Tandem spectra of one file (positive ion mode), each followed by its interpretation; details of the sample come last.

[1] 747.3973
115.039:15[C5H7O3+] 149.096:6[C10H13O+] 201.039:28[C8H9O6+] 219.049:19[C8H11O7+] 379.262:7[C26H35O2+] 397.273:5[C26H37O3+] 415.298:6[C30H39O+] 433.309:15[C30H41O2+] 451.320:14[C30H43O3+] 469.331:5[C30H45O4+] 493.340:3[C25H49O9+] 669.362:9[C38H53O10+] 670.362:3 687.373:14[C38H55O11+] 688.375:19 703.422:5 729.398:12 747.408:100
Result: Ion C40H59O13+, likely [M+H]+ of C40H58O13; structure open. Class: Steroids and steroid derivatives. Retention time: 7.4 min.

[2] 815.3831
69.034:8[C4H5O+] 97.029:100[C5H5O2+] 107.086:9[C8H11+] 115.039:6[C5H7O3+] 165.018:12[C8H5O4+] 183.028:50[C8H7O5+] 201.039:44[C8H9O6+] 287.039:10 305.051:13[C11H13O10+] 361.250:8[C24H34NaO+] 379.262:9 415.297:8[C28H40NaO+] 433.309:16 451.321:6 493.331:8 755.361:8[C39H56NaO13+] 771.396:8[C40H60NaO13+] 815.383:34[C41H60NaO15+ precursor]
Result: The ion is C41H60NaO15+. This ion alone may not settle the call. Retention time: 7.4 min.

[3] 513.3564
95.086:13[C7H11+] 107.086:20[C8H11+] 109.101:17[C8H13+] 123.081:12[C8H11O+] 125.096:28[C8H13O+] 149.096:15[C10H13O+] 177.127:17[C12H17O+] 239.179:21[C18H23+] 241.195:10[C18H25+] 257.190:44[C18H25O+] 363.268:15[C26H35O+] 381.278:83[C26H37O2+] 399.289:18[C26H39O3+] 417.314:14[C30H41O+] 435.325:100[C30H43O2+] 453.336:48[C30H45O3+] 495.346:15[C32H47O4+] 513.357:54[C32H49O5+ precursor]
Result: The ion is C32H49O5+. Retention time: 7.4 min.

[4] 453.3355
95.086:13[C7H11+] 107.086:9[C8H11+] 109.101:14[C8H13+] 119.086:7[C9H11+] 121.101:12 135.117:7[C10H15+] 147.117:7[C11H15+] 161.132:7[C12H17+] 185.132:7[C14H17+] 187.148:8[C14H19+] 189.163:8[C14H21+] 201.163:10[C15H21+] 203.179:13[C15H23+] 295.241:19[C22H31+] 297.257:7[C22H33+] 351.268:10[C25H35O+] 435.325:32[C30H43O2+] 453.336:100[C30H45O3+ precursor]
Result: The ion is C30H45O3+. Retention time: 7.5 min.

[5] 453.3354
95.086:13[C7H11+] 107.086:7[C8H11+] 109.101:12[C8H13+] 121.101:10 133.101:6[C10H13+] 147.117:8[C11H15+] 161.132:7[C12H17+] 173.132:7[C13H17+] 187.148:9[C14H19+] 189.163:6[C14H21+] 201.164:8[C15H21+] 203.179:8[C15H23+] 253.195:7 295.241:14[C22H31+] 351.268:9 417.314:10[C30H41O+] 435.324:38[C30H43O2+] 453.335:100[C30H45O3+ precursor]
Result: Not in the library, but it fragments like Elemonic acid (CC(C)=CCCC(C(=O)O)C1CCC2(C)C3=C(CCC12C)C1(C)CCC(=O)C(C)(C)C1CC3) offset by -2.0157 = -H2. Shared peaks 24, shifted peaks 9. Ion C30H45O3+, neutral C30H44O3. Treat the relationship as a lead only. Possibly an in-source product of scan 3. Retention time: 7.4 min.

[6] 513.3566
81.070:9[C6H9+] 83.050:15[C5H7O+] 95.086:11[C7H11+] 107.086:14[C8H11+] 109.101:14[C8H13+] 139.075:12[C8H11O2+] 149.096:9[C10H13O+] 177.127:14[C12H17O+] 239.179:10[C18H23+] 241.195:15[C18H25+] 259.206:11[C18H27O+] 381.278:27[C26H37O2+] 399.290:10[C26H39O3+] 417.315:15[C30H41O+] 435.325:100[C30H43O2+] 453.336:78[C30H45O3+] 495.346:23[C32H47O4+] 513.357:25[C32H49O5+ precursor]
Result: The ion is C32H49O5+. Retention time: 7.5 min.

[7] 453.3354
95.086:9[C7H11+] 107.086:6[C8H11+] 109.101:8[C8H13+] 121.101:9 123.080:6[C8H11O+] 125.096:7[C8H13O+] 149.132:5[C11H17+] 187.148:5[C14H19+] 195.138:7[C12H19O2+] 201.164:6[C15H21+] 239.179:9[C18H23+] 241.194:6[C18H25+] 257.189:10[C18H25O+] 363.268:6[C26H35O+] 381.278:11[C26H37O2+] 417.314:8[C30H41O+] 435.325:42[C30H43O2+] 453.335:100[C30H45O3+ precursor]
Result: The ion is C30H45O3+. Retention time: 7.4 min.

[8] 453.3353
95.086:10[C7H11+] 107.086:6[C8H11+] 109.101:9[C8H13+] 119.086:5[C9H11+] 121.101:7 149.132:7[C11H17+] 159.117:6[C12H15+] 173.132:5[C13H17+] 185.132:5[C14H17+] 187.148:8[C14H19+] 201.164:6[C15H21+] 239.179:5 253.195:5 257.190:7[C18H25O+] 407.332:5[C29H43O+] 417.315:15[C30H41O+] 435.325:59[C30H43O2+] 453.335:100[C30H45O3+ precursor]
Result: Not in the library, but it fragments like Elemonic acid (CC(C)=CCCC(C(=O)O)C1CCC2(C)C3=C(CCC12C)C1(C)CCC(=O)C(C)(C)C1CC3) offset by -2.0157 = -H2. 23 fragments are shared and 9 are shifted. That gives C30H44O3 ([M+H]+). The scaffold is a hypothesis. Retention time: 7.4 min.

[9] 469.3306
95.086:12[C7H11+] 107.086:8[C8H11+] 109.101:14[C8H13+] 121.101:11 123.080:8[C8H11O+] 147.116:9[C11H15+] 159.117:9[C12H15+] 173.132:8[C13H17+] 187.148:10[C14H19+] 201.163:12[C15H21+] 293.226:8[C22H29+] 311.236:13[C22H31O+] 379.262:15[C26H35O2+] 397.270:8 415.301:9[C30H39O+] 433.309:48[C30H41O2+] 451.320:100[C30H43O3+] 469.330:91[C30H45O4+ precursor]
Result: The ion is C30H45O4+. Retention time: 7.6 min.

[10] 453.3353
95.086:12[C7H11+] 107.086:6[C8H11+] 109.101:10[C8H13+] 119.085:6[C9H11+] 121.101:9 135.117:6[C10H15+] 145.101:6[C11H13+] 149.132:6[C11H17+] 187.148:8[C14H19+] 201.163:8[C15H21+] 239.179:7 253.195:7 257.190:6[C18H25O+] 295.240:7 381.278:7 417.314:10[C30H41O+] 435.325:46[C30H43O2+] 453.335:100[C30H45O3+ precursor]
Result: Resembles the [M+H]+ spectrum of Elemonic acid (CC(C)=CCCC(C(=O)O)C1CCC2(C)C3=C(CCC12C)C1(C)CCC(=O)C(C)(C)C1CC3, m/z 455.3520); the precursor differs by -H2. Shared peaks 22, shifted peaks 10. Likely C30H44O3, observed as [M+H]+. The link is tentative. Retention time: 7.4 min.

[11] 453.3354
95.086:21[C7H11+] 109.101:10[C8H13+] 119.085:8[C9H11+] 121.101:17 123.117:8[C9H15+] 133.101:9[C10H13+] 145.101:15[C11H13+] 149.096:12[C10H13O+] 159.116:8[C12H15+] 201.164:12[C15H21+] 253.195:19[C19H25+] 271.205:9[C19H27O+] 363.267:9[C26H35O+] 365.284:8[C26H37O+] 381.278:9[C26H37O2+] 417.315:13[C30H41O+] 435.325:59[C30H43O2+] 453.335:100[C30H45O3+ precursor]
Result: The ion is C30H45O3+. Retention time: 7.5 min.

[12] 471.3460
95.086:20[C7H11+] 109.101:8[C8H13+] 121.101:12 123.117:8[C9H15+] 125.096:6[C8H13O+] 145.101:9[C11H13+] 149.096:12[C10H13O+] 161.132:5[C12H17+] 253.195:19[C19H25+] 271.205:16[C19H27O+] 363.267:7 365.284:9[C26H37O+] 381.278:10[C26H37O2+] 399.289:10[C26H39O3+] 417.315:10[C30H41O+] 435.325:25[C30H43O2+] 453.336:100[C30H45O3+] 471.346:23[C30H47O4+ precursor]
Result: The ion is C30H47O4+. Retention time: 7.5 min.

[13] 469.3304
95.086:13[C7H11+] 107.086:8[C8H11+] 109.101:11[C8H13+] 121.101:13 123.081:7[C8H11O+] 125.096:10[C8H13O+] 149.096:7[C10H13O+] 149.132:6[C11H17+] 173.132:7[C13H17+] 251.179:11[C19H23+] 255.173:8[C18H23O+] 273.185:8[C18H25O2+] 379.262:13[C26H35O2+] 397.273:12[C26H37O3+] 415.298:10[C30H39O+] 433.309:47[C30H41O2+] 451.320:100[C30H43O3+] 469.331:98[C30H45O4+ precursor]
Result: The ion is C30H45O4+. Retention time: 7.4 min.

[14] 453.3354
95.086:13[C7H11+] 107.086:7[C8H11+] 109.101:12[C8H13+] 119.086:7[C9H11+] 121.101:13 135.117:7[C10H15+] 145.101:9[C11H13+] 147.117:7[C11H15+] 149.096:7 149.132:11[C11H17+] 175.148:9[C13H19+] 185.132:7[C14H17+] 187.148:9[C14H19+] 201.163:9[C15H21+] 253.194:9 417.314:17[C30H41O+] 435.325:71[C30H43O2+] 453.335:100[C30H45O3+ precursor]
Result: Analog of Elemonic acid (CC(C)=CCCC(C(=O)O)C1CCC2(C)C3=C(CCC12C)C1(C)CCC(=O)C(C)(C)C1CC3); mass difference -2.0157, -H2. 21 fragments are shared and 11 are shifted. Likely C30H44O3, observed as [M+H]+. The formula is firmer than the structure. May be an in-source fragment of scan 12. Retention time: 7.5 min.

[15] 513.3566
95.086:12[C7H11+] 107.086:18[C8H11+] 109.101:18[C8H13+] 123.081:14[C8H11O+] 125.096:34[C8H13O+] 149.096:16[C10H13O+] 177.127:17[C12H17O+] 239.180:21[C18H23+] 241.194:11[C18H25+] 257.190:43[C18H25O+] 363.268:20[C26H35O+] 381.278:86[C26H37O2+] 399.289:20[C26H39O3+] 417.315:12[C30H41O+] 435.325:100[C30H43O2+] 453.336:57[C30H45O3+] 495.344:12 513.357:56[C32H49O5+ precursor]
Result: The ion is C32H49O5+. Retention time: 7.5 min.

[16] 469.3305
95.086:14[C7H11+] 107.086:6[C8H11+] 109.101:8[C8H13+] 121.101:9 125.096:8[C8H13O+] 133.101:6[C10H13+] 149.132:8[C11H17+] 159.117:6[C12H15+] 187.148:7[C14H19+] 251.179:8[C19H23+] 255.174:11[C18H23O+] 269.190:7[C19H25O+] 379.262:10[C26H35O2+] 397.273:7[C26H37O3+] 415.298:14[C30H39O+] 433.310:40[C30H41O2+] 451.320:88[C30H43O3+] 469.331:100[C30H45O4+ precursor]
Result: The ion is C30H45O4+. Retention time: 7.4 min.

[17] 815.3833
165.018:13[C8H5O4+] 183.029:47[C8H7O5+] 201.039:43[C8H9O6+] 287.039:12 305.050:17 379.262:4 415.299:22 433.309:28 451.320:6 475.320:13 493.330:18 701.313:4 711.374:8 737.351:18 755.362:100[C39H56NaO13+] 771.392:8[C40H60NaO13+] 797.373:26[C41H58NaO14+] 815.383:69[C41H60NaO15+ precursor]
Result: The ion is C41H60NaO15+. This ion alone may not settle the call. Retention time: 7.5 min.

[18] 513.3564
95.086:12[C7H11+] 107.086:17[C8H11+] 109.101:18[C8H13+] 121.101:11 123.080:13[C8H11O+] 125.096:26[C8H13O+] 149.096:16[C10H13O+] 177.127:14[C12H17O+] 239.179:20[C18H23+] 257.189:41[C18H25O+] 363.268:15[C26H35O+] 381.278:78[C26H37O2+] 399.289:18[C26H39O3+] 417.314:15[C30H41O+] 435.325:100[C30H43O2+] 453.336:51[C30H45O3+] 495.346:15[C32H47O4+] 513.357:49[C32H49O5+ precursor]
Result: The ion is C32H49O5+. Retention time: 7.5 min.

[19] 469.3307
95.086:17[C7H11+] 107.086:11[C8H11+] 109.101:9[C8H13+] 119.086:7[C9H11+] 121.101:11 149.132:9[C11H17+] 187.148:10[C14H19+] 201.163:15[C15H21+] 251.180:10[C19H23+] 269.189:10[C19H25O+] 287.200:10[C19H27O2+] 293.226:8[C22H29+] 379.262:10[C26H35O2+] 397.272:10[C26H37O3+] 415.299:9[C30H39O+] 433.310:40[C30H41O2+] 451.320:92[C30H43O3+] 469.331:100[C30H45O4+ precursor]
Result: The ion is C30H45O4+. Class: Steroids and steroid derivatives. Retention time: 7.5 min.

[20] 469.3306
95.086:15[C7H11+] 107.086:10[C8H11+] 109.101:12[C8H13+] 121.101:11 125.096:8[C8H13O+] 147.117:12[C11H15+] 149.132:9[C11H17+] 159.117:8[C12H15+] 173.132:9[C13H17+] 187.148:12[C14H19+] 201.164:8[C15H21+] 227.179:8[C17H23+] 245.189:8[C17H25O+] 405.316:9[C29H41O+] 415.299:14[C30H39O+] 433.309:58[C30H41O2+] 451.320:100[C30H43O3+] 469.331:70[C30H45O4+ precursor]
Result: The ion is C30H45O4+. Retention time: 7.5 min.

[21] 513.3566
95.086:13[C7H11+] 107.086:18[C8H11+] 109.101:16[C8H13+] 121.101:10 123.080:14[C8H11O+] 125.096:31[C8H13O+] 149.096:14[C10H13O+] 177.127:15[C12H17O+] 239.179:22[C18H23+] 257.190:42[C18H25O+] 363.268:20[C26H35O+] 381.278:93[C26H37O2+] 399.289:25[C26H39O3+] 417.315:15[C30H41O+] 435.325:100[C30H43O2+] 453.336:56[C30H45O3+] 495.346:14[C32H47O4+] 513.357:59[C32H49O5+ precursor]
Result: The ion is C32H49O5+. Retention time: 7.5 min.

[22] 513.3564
83.050:20[C5H7O+] 95.086:13[C7H11+] 107.086:16[C8H11+] 109.101:15[C8H13+] 139.075:16[C8H11O2+] 149.096:12[C10H13O+] 159.116:10[C12H15+] 177.127:17[C12H17O+] 239.179:11[C18H23+] 241.195:15[C18H25+] 257.189:12[C18H25O+] 259.205:15[C18H27O+] 381.278:24[C26H37O2+] 417.315:17[C30H41O+] 435.325:100[C30H43O2+] 453.336:69[C30H45O3+] 495.345:21[C32H47O4+] 513.357:33[C32H49O5+ precursor]
Result: The ion is C32H49O5+. Retention time: 7.6 min.

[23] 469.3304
95.086:11[C7H11+] 107.086:7[C8H11+] 109.101:10[C8H13+] 121.101:11 147.117:12[C11H15+] 149.132:8[C11H17+] 171.116:6[C13H15+] 173.132:8[C13H17+] 187.148:12[C14H19+] 199.148:6[C15H19+] 201.163:7[C15H21+] 227.179:8[C17H23+] 245.189:9[C17H25O+] 405.316:9[C29H41O+] 415.298:14[C30H39O+] 433.309:60[C30H41O2+] 451.320:100[C30H43O3+] 469.330:65[C30H45O4+ precursor]
Result: The ion is C30H45O4+. Retention time: 7.6 min.
Ranked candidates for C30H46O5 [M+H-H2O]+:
  CC1CC2OC3(OC(C)(C)C2O)C1C1(C)CCC24CC25CCC(=O)C(C)(C)C5CCC4C1(C)C3O, p=0.19
  Cimigenol-3-one, CC1CC2OC3(OC2C(C)(C)O)C1C1(C)CCC24CC25CCC(=O)C(C)(C)C5CCC4C1(C)C3O, p=0.06
  none of these, p=0.75

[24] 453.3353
81.070:6[C6H9+] 95.086:10[C7H11+] 107.086:8[C8H11+] 109.101:11[C8H13+] 121.101:8 125.096:5[C8H13O+] 149.132:8[C11H17+] 175.148:7[C13H19+] 185.132:6[C14H17+] 187.148:7[C14H19+] 201.163:7[C15H21+] 239.179:8 257.190:7[C18H25O+] 381.279:6 407.330:6[C29H43O+] 417.314:14[C30H41O+] 435.325:59[C30H43O2+] 453.335:100[C30H45O3+ precursor]
Result: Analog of Elemonic acid (CC(C)=CCCC(C(=O)O)C1CCC2(C)C3=C(CCC12C)C1(C)CCC(=O)C(C)(C)C1CC3); mass difference -2.0157, -H2. 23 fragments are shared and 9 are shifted. Ion C30H45O3+, neutral C30H44O3. The link is tentative. Possibly an in-source product of scan 21. Retention time: 7.6 min.

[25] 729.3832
105.018:4[C3H5O4+] 115.039:18[C5H7O3+] 149.096:6[C10H13O+] 201.039:15[C8H9O6+] 219.050:9[C8H11O7+] 379.263:4[C26H35O2+] 415.299:8 433.309:20 451.320:11 475.320:4 493.335:7[C25H49O9+] 651.352:6 669.362:53[C36H54NaO10+] 670.363:8 685.392:10[C37H58NaO10+] 688.376:19 711.374:10[C38H56NaO11+] 729.386:100[C38H58NaO12+ precursor]
Result: Ion C38H58NaO12+, likely [M+Na]+ of C38H58O12; structure open. Retention time: 7.4 min.

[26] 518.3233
60.081:2 86.097:8[C5H12N+] 104.107:84[C5H14NO+] 125.000:2 184.073:100[C5H15NO4P+] 335.259:2 500.312:9[C26H47NO6P+] 518.323:29[C26H49NO7P+ precursor]
Result: LPC 18:3, C26H48NO7P, [M+H]+; lysophosphatidylcholine by its class-specific fragments. Double-bond position and branching are not determined. Retention time: 7.6 min.

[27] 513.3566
83.050:11[C5H7O+] 95.086:13[C7H11+] 107.086:15[C8H11+] 109.101:13[C8H13+] 125.096:21[C8H13O+] 149.096:17[C10H13O+] 177.127:16[C12H17O+] 239.179:15[C18H23+] 241.195:11[C18H25+] 257.190:23[C18H25O+] 363.268:15[C26H35O+] 381.278:64[C26H37O2+] 399.289:16[C26H39O3+] 417.315:16[C30H41O+] 435.325:100[C30H43O2+] 453.336:81[C30H45O3+] 495.348:14[C32H47O4+] 513.358:47[C32H49O5+ precursor]
Result: The ion is C32H49O5+. Retention time: 7.4 min.

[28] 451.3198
95.086:10[C7H11+] 107.086:7[C8H11+] 109.101:8[C8H13+] 119.086:5[C9H11+] 121.101:9 125.096:5 147.117:7[C11H15+] 159.117:5[C12H15+] 171.116:7[C13H15+] 173.132:8[C13H17+] 185.132:5[C14H17+] 187.148:8[C14H19+] 201.164:6[C15H21+] 213.163:5[C16H21+] 405.315:5[C29H41O+] 415.299:11 433.309:44[C30H41O2+] 451.320:100[C30H43O3+ precursor]
Result: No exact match. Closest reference: Maslinic acid, CC1(C)CCC2(C(=O)O)CCC3(C)C(=CCC4C5(C)CC(O)C(O)C(C)(C)C5CCC43C)C2C1 ([M+H-H2O]+ 455.3520), shifted by -4.0313 (-H4). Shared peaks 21, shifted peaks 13. That gives C30H43O3+. Treat the relationship as a lead only. Possibly an in-source product of scan 23. Retention time: 7.6 min.

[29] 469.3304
95.086:15[C7H11+] 107.086:11[C8H11+] 109.101:11[C8H13+] 121.101:12 145.101:8[C11H13+] 147.117:12[C11H15+] 159.117:8[C12H15+] 173.132:9[C13H17+] 187.148:15[C14H19+] 199.148:11[C15H19+] 201.163:14[C15H21+] 293.225:8 311.236:14[C22H31O+] 313.253:8[C22H33O+] 415.299:16 433.309:57[C30H41O2+] 451.320:100[C30H43O3+] 469.331:90[C30H45O4+ precursor]
Result: Level 3: related to the [M+H]+ ion of Elemonic acid, CC(C)=CCCC(C(=O)O)C1CCC2(C)C3=C(CCC12C)C1(C)CCC(=O)C(C)(C)C1CC3, with +O -H2 (+13.9793 Da). (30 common, 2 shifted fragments) Likely C30H44O4, observed as [M+H]+. Treat the relationship as a lead only. Retention time: 7.6 min.

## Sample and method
Sample origin: Actaea racemosa
Instrument: Orbitrap Fusion
Study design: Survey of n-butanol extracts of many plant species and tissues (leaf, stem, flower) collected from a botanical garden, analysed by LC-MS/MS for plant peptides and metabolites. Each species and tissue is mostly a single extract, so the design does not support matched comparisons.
Material: leaf
Setting: botanical garden, adult live plants
Study: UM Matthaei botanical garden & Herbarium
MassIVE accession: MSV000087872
